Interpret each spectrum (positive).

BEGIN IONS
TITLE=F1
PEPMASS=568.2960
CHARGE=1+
83.0495 10 C5H7O+
85.0288 32 C4H5O2+
95.0494 14 C6H7O+
97.0287 8 C5H5O2+
97.0651 5 C6H9O+
99.0442 7 C5H7O2+
107.0857 7 C8H11+
109.0650 12 C7H9O+
109.1014 19 C8H13+
121.1013 15 C9H13+
127.0388 26 C6H7O3+
133.1012 30 C10H13+
135.0802 6 C9H11O+
135.1171 9 C10H15+
139.1115 9 C9H15O+
145.0494 25 C6H9O4+
147.1166 5 C11H15+
149.1321 15 C11H17+
151.1115 7 C10H15O+
153.0907 21 C9H13O2+
163.0605 7 C6H11O5+
163.1478 9 C12H19+
165.1275 5 C11H17O+
167.1431 14 C11H19O+
173.1324 43 C13H17+
191.1428 74 C13H19O+
209.1533 100 C13H21O2+
227.1645 17 C13H23O3+
END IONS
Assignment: C25H46NO13+; most likely C25H42O13 as [M+NH4]+. No structure assigned. Elutes at 217 s.

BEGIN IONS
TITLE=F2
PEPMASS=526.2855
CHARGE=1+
81.0704 8 C6H9+
84.0449 12 C4H6NO+
85.0288 12 C4H5O2+
95.0859 20 C7H11+
96.0446 32 C5H6NO+
100.0396 53 C4H6NO2+
112.0395 44 C5H6NO2+
114.0552 9 C5H8NO2+
130.0499 26 C5H8NO3+
161.1327 10 C12H17+
163.1473 16 C12H19+
175.1482 16 C13H19+
179.1429 8 C12H19O+
193.1586 34 C13H21O+
199.1694 10 C12H23O2+
202.7758 8
211.1695 14 C13H23O2+
229.1804 18 C13H25O3+
274.1807 15 C17H24NO2+
292.1907 69
310.2010 90
318.9711 9
328.2110 62 C17H30NO5+ (loss of C6H14O7)
338.7139 8
346.2225 100 C17H32NO6+ (loss of C6H12O6)
346.2610 15
364.2320 89 C17H34NO7+ (loss of C6H10O5)
404.2462 8
END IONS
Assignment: C23H44NO12+; most likely C23H43NO12 as [M+H]+. No structure assigned. Likely class: Fatty Acyls. Elutes at 217 s.

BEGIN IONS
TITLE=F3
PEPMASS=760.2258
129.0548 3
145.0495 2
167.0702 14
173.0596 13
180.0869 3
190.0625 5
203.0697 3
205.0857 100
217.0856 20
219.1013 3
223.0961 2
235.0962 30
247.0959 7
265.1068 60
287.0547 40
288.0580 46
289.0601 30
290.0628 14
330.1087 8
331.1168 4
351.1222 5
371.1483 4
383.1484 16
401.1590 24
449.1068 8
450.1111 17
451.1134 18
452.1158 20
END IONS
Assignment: Unassigned. Elutes at 218 s.

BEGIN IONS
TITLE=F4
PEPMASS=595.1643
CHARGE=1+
57.0342 2
71.0498 14 C4H7O+
75.0448 3
85.0289 18 C4H5O2+
89.0620 1
118.0866 2
129.0547 8 C6H9O3+
167.0706 12 C9H11O3+
181.0495 19 C9H9O4+
183.0644 2
218.8558 1
221.0808 15 C12H13O4+
233.0810 3
249.0748 11 C13H13O5+
271.0597 3
286.0796 1
287.0548 100 C15H11O6+
403.0843 3
403.1382 53 C21H23O8+ (loss of C6H8O7)
415.1377 8 C22H23O8+ (loss of C5H8O7)
433.1055 3
433.1546 3
449.1070 17 C21H21O11+ (loss of C6H10O4)
547.0456 1
565.1904 5
END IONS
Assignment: Composition C27H31O15+; not identified further. Likely class: Flavonoids. Elutes at 220 s.

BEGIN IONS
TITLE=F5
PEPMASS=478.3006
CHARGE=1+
102.0552 4 C4H8NO2+
118.1479 2
175.0638 2
280.2268 16 C17H30NO2+ (loss of C6H14O7)
298.2374 57 C17H32NO3+ (loss of C6H12O6)
304.0898 2
316.2478 70 C17H34NO4+ (loss of C6H10O5)
343.7093 3
358.2611 4
460.2911 4 C23H42NO8+ (loss of H2O)
478.3008 100 C23H44NO9+ precursor
END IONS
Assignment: Ion formula probably C23H44NO9+. Elutes at 220 s.

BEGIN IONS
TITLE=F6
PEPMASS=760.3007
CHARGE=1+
81.0341 2
85.0289 2
145.0497 2
162.0759 2
167.0703 17 C9H11O3+
173.0597 16 C11H9O2+
180.0868 3
187.0753 2
190.0625 4
203.0703 4 C12H11O3+
205.0858 100 C12H13O3+
217.0857 21 C13H13O3+
219.1011 4 C13H15O3+
223.0961 2
235.0963 28 C13H15O4+
247.0961 8 C14H15O4+
265.1069 40 C14H17O5+
288.0590 1
289.0600 1
319.0955 1
323.1278 2 C20H19O4+
330.1096 7
331.1177 3 C18H19O6+
339.1232 1
351.1214 4 C21H19O5+
371.1485 4 C21H23O6+
383.1485 12 C22H23O6+
401.1590 15 C22H25O7+
END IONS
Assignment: Putatively Eleutheroside E (C34H46O18, [M+NH4]+): C1(CO)OC(Oc2c(OC)cc(C3OCC4C(c5cc(OC)c(OC6OC(CO)C(O)C(O)C6O)c(OC)c5)OCC34)cc2OC)C(O)C(O)C1O A positional isomer or stereoisomer could give the same spectrum. Elutes at 220 s.

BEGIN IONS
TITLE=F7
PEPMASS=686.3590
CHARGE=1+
69.0343 7 C4H5O+
85.0289 8 C4H5O2+
87.0446 7 C4H7O2+
95.0857 6 C7H11+
97.0288 14 C5H5O2+
107.0857 7 C8H11+
115.0391 40 C5H7O3+
121.1013 26 C9H13+
127.0393 7 C6H7O3+
133.0495 38 C5H9O4+
135.1169 5 C10H15+
137.1323 6 C10H17+
145.0494 16 C6H9O4+
149.1325 3
150.0765 4
163.0601 5 C6H11O5+
177.1637 100 C13H21+
195.0624 3
195.1742 27 C13H23O+
213.1856 4
259.0820 5 C11H15O7+
295.1023 7 C11H19O9+
325.1122 5 C12H21O10+
361.0270 4
431.0896 6
459.4829 4
532.1354 3
537.7644 4
END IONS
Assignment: C30H56NO16+; most likely C30H52O16 as [M+NH4]+. No structure assigned. Elutes at 223 s.

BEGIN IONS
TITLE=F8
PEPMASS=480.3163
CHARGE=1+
72.0814 1
85.0288 5 C4H5O2+
97.0288 2
102.0550 2
127.0388 3
145.0501 2
190.0604 1
282.2426 6 C17H32NO2+ (loss of C6H14O7)
300.2203 2
300.2528 44 C17H34NO3+ (loss of C6H12O6)
318.2634 100 C17H36NO4+ (loss of C6H10O5)
327.8455 1
360.2746 2
420.2220 1
462.3048 4 C23H44NO8+ (loss of H2O)
473.4284 1
480.3164 99 C23H46NO9+ precursor
END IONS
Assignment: C23H46NO9+; most likely C23H45NO9 as [M+H]+. No structure assigned. Likely class: Fatty Acyls. Elutes at 224 s.

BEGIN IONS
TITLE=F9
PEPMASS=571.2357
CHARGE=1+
54.9235 1
152.1046 1
201.0366 2 C6H10NaO6+
203.0526 19 C6H12NaO6+
211.1093 2 C13H16NaO+
391.1214 1 C14H24NaO11+ (loss of C11H16O2)
391.1726 30 C19H28NaO7+ (loss of C6H12O6)
393.1872 17 C19H30NaO7+ (loss of C6H10O6)
397.0354 1
409.1915 1
545.1070 1
571.2357 100 C25H40NaO13+ precursor
END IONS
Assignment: C25H40NaO13+; most likely C25H40O13 as [M+Na]+. No structure assigned. Elutes at 224 s.
Structure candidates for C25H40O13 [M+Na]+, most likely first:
  CC(C=CC1C(COC2OC(CO)C(O)C(O)C2O)=CC(=O)CC1(C)C)OC1OC(CO)C(O)C(O)C1O: 10%
  not listed: 90%

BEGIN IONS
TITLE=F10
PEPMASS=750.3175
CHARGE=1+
127.0388 7 C6H7O3+
137.0595 7 C8H9O2+
151.0752 9 C9H11O2+
161.0590 10 C10H9O2+
163.0753 68 C10H11O2+
167.0702 27 C9H11O3+
179.0709 18 C10H11O3+
181.0857 14 C10H13O3+
191.0696 5 C11H11O3+
193.0858 26 C11H13O3+
195.1014 100 C11H15O3+
207.1016 8 C12H15O3+
211.0962 84 C11H15O4+
213.1119 48 C11H17O4+
223.0968 9 C12H15O4+
225.1113 9 C12H17O4+
236.9431 3
237.1121 10 C13H17O4+
253.1066 12 C13H17O5+
255.1222 6 C13H19O5+
291.1238 4
303.1239 5 C17H19O5+
321.1325 14 C17H21O6+
361.1642 6 C20H25O6+
373.1514 6
545.5305 4
572.5781 3
746.4949 6
END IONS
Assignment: C33H52NO18+; most likely C33H48O18 as [M+NH4]+. No structure assigned. Elutes at 225 s.

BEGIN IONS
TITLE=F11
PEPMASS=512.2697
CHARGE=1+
69.0707 2
77.9555 2
79.0547 2
81.0704 3
83.0497 2
85.0289 18 C4H5O2+
91.0392 2
93.0703 35 C7H9+
95.0860 9 C7H11+
97.0289 5 C5H5O2+
100.0395 6
107.0858 55 C8H11+
109.0286 2
109.1011 4
127.0390 7 C6H7O3+
135.1168 100 C10H15+
145.0495 23 C6H9O4+
153.1273 24 C10H17O+
163.0601 6 C6H11O5+
192.0260 2
228.0401 2
283.2952 2
297.1703 2
314.2223 2
331.2265 2
332.2379 2
349.2386 2
350.2480 3
END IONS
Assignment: C22H42NO12+; most likely C22H38O12 as [M+NH4]+. No structure assigned. Likely class: Prenol lipids. Elutes at 227 s.

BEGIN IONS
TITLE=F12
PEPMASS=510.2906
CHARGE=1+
67.0549 1
81.0704 5 C6H9+
85.0290 3
93.0704 1
95.0859 9 C7H11+
96.0449 2
99.0807 4
100.0396 100 C4H6NO2+
109.1012 3
121.1013 5 C9H13+
127.0389 1
135.1166 2
154.0863 1
163.1477 1
177.1638 16 C13H21+
195.1742 6 C13H23O+
213.1847 22 C13H25O2+
248.2010 1
258.1850 2
276.1954 12 C17H26NO2+
277.2039 1
294.2061 44
312.2165 75 C17H30NO4+ (loss of C6H14O7)
330.2272 54 C17H32NO5+ (loss of C6H12O6)
330.2603 3
348.2376 45 C17H34NO6+ (loss of C6H10O5)
348.2691 2
474.2697 2
END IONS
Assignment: Composition C23H44NO11+; not identified further. Likely class: Fatty Acyls. Elutes at 228 s.

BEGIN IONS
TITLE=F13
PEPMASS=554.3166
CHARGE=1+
82.9156 4
85.0288 4
95.0860 5 C7H11+
107.0859 9 C8H11+
121.1012 20 C9H13+
127.0380 4
135.1169 6 C10H15+
137.1327 8 C10H17+
145.0495 5 C6H9O4+
177.1637 100 C13H21+
187.8542 4
195.1746 21 C13H23O+
213.1845 4 C13H25O2+
294.0506 4
338.6917 4
392.1539 20
END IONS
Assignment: C25H48NO12+; most likely C25H44O12 as [M+NH4]+. No structure assigned. Elutes at 228 s.

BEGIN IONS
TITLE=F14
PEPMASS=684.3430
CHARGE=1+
73.0290 12 C3H5O2+
85.0288 33 C4H5O2+
97.0288 23 C5H5O2+
111.0442 11 C6H7O2+
115.0391 28 C5H7O3+
121.1009 10 C9H13+
127.0391 18 C6H7O3+
129.0546 12 C6H9O3+
133.0496 17 C5H9O4+
133.1013 16 C10H13+
145.0493 26 C6H9O4+
147.0655 13 C6H11O4+
163.0605 9 C6H11O5+
173.1324 17 C13H17+
175.1480 100 C13H19+
187.1480 13 C14H19+
193.1590 20 C13H21O+
217.1581 11 C15H21O+
229.1579 9 C16H21O+
253.1580 17 C18H21O+
271.1689 50 C18H23O2+
289.1796 81 C18H25O3+
307.1899 89 C18H27O4+
325.2007 14 C18H29O5+
359.0286 23
429.0895 12
451.2328 16
469.2424 16
END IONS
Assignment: C30H54NO16+; most likely C30H50O16 as [M+NH4]+. No structure assigned. Elutes at 229 s.

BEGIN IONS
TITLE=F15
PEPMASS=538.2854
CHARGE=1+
69.0342 7 C4H5O+
83.0496 20 C5H7O+
85.0289 9 C4H5O2+
87.0444 10 C4H7O2+
95.0495 11 C6H7O+
97.0289 11 C5H5O2+
107.0857 5 C8H11+
109.0649 13 C7H9O+
109.1014 16 C8H13+
115.0391 33 C5H7O3+
121.1014 10 C9H13+
133.0494 32 C5H9O4+
133.1012 29 C10H13+
135.1170 9 C10H15+
139.1113 6 C9H15O+
147.1167 8 C11H15+
149.1324 14 C11H17+
151.1112 6 C10H15O+
153.0909 17 C9H13O2+
163.1479 6 C12H19+
167.1425 11 C11H19O+
173.1324 37 C13H17+
175.1478 7 C13H19+
191.1428 65 C13H19O+
209.1535 100 C13H21O2+
227.1642 22 C13H23O3+
353.1943 6
538.2879 10 C24H44NO12+ precursor
END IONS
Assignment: C24H44NO12+; most likely C24H40O12 as [M+NH4]+. No structure assigned. Elutes at 230 s.

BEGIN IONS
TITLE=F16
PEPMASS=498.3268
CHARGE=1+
60.0451 3
72.0451 1
85.0289 7 C4H5O2+
87.0446 1
97.0289 2
109.0290 1
127.0390 2
135.1172 1
145.0493 3
264.2323 2
282.2422 3
300.2532 18 C17H34NO3+ (loss of C6H14O7)
318.2636 54 C17H36NO4+ (loss of C6H12O6)
336.2740 100 C17H38NO5+ (loss of C6H10O5)
342.2639 2
360.2751 2
378.2845 4
396.2736 1
426.2856 1
444.2964 3
462.3054 3
480.3155 8 C23H46NO9+ (loss of H2O)
498.3269 94 C23H48NO10+ precursor
END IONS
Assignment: Composition C23H48NO10+; not identified further. Likely class: Fatty Acyls. Elutes at 231 s.

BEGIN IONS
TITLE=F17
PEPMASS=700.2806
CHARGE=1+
82.9289 1
85.0290 6 C4H5O2+
127.0391 2
137.0597 38 C8H9O2+
143.0491 3 C10H7O+
145.0493 3
153.0547 2 C8H9O3+
157.0646 1
163.0754 1
165.0550 1
175.0753 100 C11H11O2+
180.0866 1
187.0753 21 C12H11O2+
189.0903 6 C12H13O2+
205.0859 32 C12H13O3+
217.0858 5 C13H13O3+
235.0962 38 C13H15O4+
259.0749 1
263.1055 2
271.0956 5 C16H15O4+
291.1011 8 C19H15O3+
311.1283 5 C19H19O4+
323.1279 11 C20H19O4+
333.3372 1
341.1382 14 C20H21O5+
549.3119 1
END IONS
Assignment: [M+NH4]+, C32H42O16, O1CC2C(c3ccc(OC4OC(CO)C(O)C(O)C4O)c(OC)c3)OCC2C1c1ccc(OC2OC(CO)C(O)C(O)C2O)c(OC)c1, Pinoresinol diglucoside [level 2] Isomers are not excluded. Class: Lignans, neolignans and related compounds / Lignan glycosides. Elutes at 232 s.

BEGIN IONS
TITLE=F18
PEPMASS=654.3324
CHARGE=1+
69.0341 10 C4H5O+
73.0290 13 C3H5O2+
85.0290 22 C4H5O2+
87.0445 19 C4H7O2+
97.0289 24 C5H5O2+
115.0392 62 C5H7O3+
119.0853 7 C9H11+
121.1017 9 C9H13+
133.0497 57 C5H9O4+
133.1013 14 C10H13+
147.0649 16 C6H11O4+
147.1167 8 C11H15+
173.1319 20 C13H17+
175.1480 58 C13H19+
185.1331 9 C14H17+
187.1480 21 C14H19+
193.1586 20 C13H21O+
199.1478 11 C15H19+
217.1585 12 C15H21O+
229.1579 9 C16H21O+
241.1580 12 C17H21O+
253.1584 22 C18H21O+
259.1694 13 C17H23O2+
271.1688 63 C18H23O2+
289.1796 85 C18H25O3+
307.1902 100 C18H27O4+
325.2009 27 C18H29O5+
433.2223 7
END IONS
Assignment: C29H52NO15+; most likely C29H48O15 as [M+NH4]+. No structure assigned. Elutes at 233 s.

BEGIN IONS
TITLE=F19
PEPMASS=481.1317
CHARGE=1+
82.9188 1
83.9746 1
119.9669 1
137.0592 1
149.0590 1
151.0387 3 C8H7O3+
167.0314 1
167.0696 1
185.0418 1
215.0673 3 C11H12NaO3+
227.0524 6 C8H12NaO6+
232.0704 11 C11H13NaO4+•
233.0546 1
233.0781 14 C11H14NaO4+
271.0424 9 C9H12NaO8+
301.1147 1
319.1218 3
395.1310 9 C17H24NaO9+ (loss of C3H2O3)
419.1285 2
437.1416 51 C19H26NaO10+ (loss of CO2)
472.2037 1
481.1307 100 C20H26NaO12+ precursor
END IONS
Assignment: C20H26NaO12+; most likely C20H26O12 as [M+Na]+. No structure assigned. Likely class: Organooxygen compounds. Elutes at 234 s.
Structure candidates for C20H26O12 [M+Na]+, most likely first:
  COc1cc(C=CCO)cc(OC)c1OC1OC(COC(=O)CC(=O)O)C(O)C(O)C1O (in silico): 20%
  not listed: 80%

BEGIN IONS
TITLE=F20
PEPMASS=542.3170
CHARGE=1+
60.0451 3
74.0243 5 C2H4NO2+
81.0704 2
85.0292 6 C4H5O2+
95.0861 2
121.1013 4 C9H13+
127.0390 2
135.1169 4
137.0601 2
145.0492 3
217.1952 3
235.2050 2
253.2142 2
263.2007 3
264.2314 2
280.2259 5 C17H30NO2+
281.2108 10 C17H29O3+
291.1237 2
298.2380 7 C17H32NO3+
299.2212 4
308.2222 3
326.2324 11
335.1498 3
344.2428 100 C18H34NO5+ (loss of C6H14O7)
362.2533 73 C18H36NO6+ (loss of C6H12O6)
380.2639 81 C18H38NO7+ (loss of C6H10O5)
524.3074 3
542.3171 11 C24H48NO12+ precursor
END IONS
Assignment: C24H48NO12+; most likely C24H47NO12 as [M+H]+. No structure assigned. Likely class: Fatty Acyls. Elutes at 234 s.

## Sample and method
Sample origin: Arisaema triphyllum
MS platform: Orbitrap Fusion
Setting: botanical garden, adult live plants
Material: leaf
Study: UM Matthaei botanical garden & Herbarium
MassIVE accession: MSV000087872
